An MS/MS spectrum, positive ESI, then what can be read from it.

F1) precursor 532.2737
413.2096: 4%
441.1616: 9%
453.2265: 15%
471.2548: 6% C20H35N6O7+ (loss of CH3NO2)
497.2341: 75% C21H33N6O8+ (loss of H2O + NH3)
514.3894: 11%
515.2450: 100% C21H35N6O9+ (loss of NH3)
Interpretation: Formula only (level 4): ion C21H38N7O9+; adduct uncertain. RT 8.7 min.

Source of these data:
Species: Homo sapiens
Acquired on: LTQ Orbitrap Velos
Preparation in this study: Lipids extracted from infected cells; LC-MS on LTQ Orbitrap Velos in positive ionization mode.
Sample metadata: strain: 2B4; time: 48 h post-infection; treatment: icSARS-CoV delta ORF6 mutant infection; material: cells; dose: MOI 5; method: lipidomics, positive ionization, LTQ Orbitrap Velos
Title: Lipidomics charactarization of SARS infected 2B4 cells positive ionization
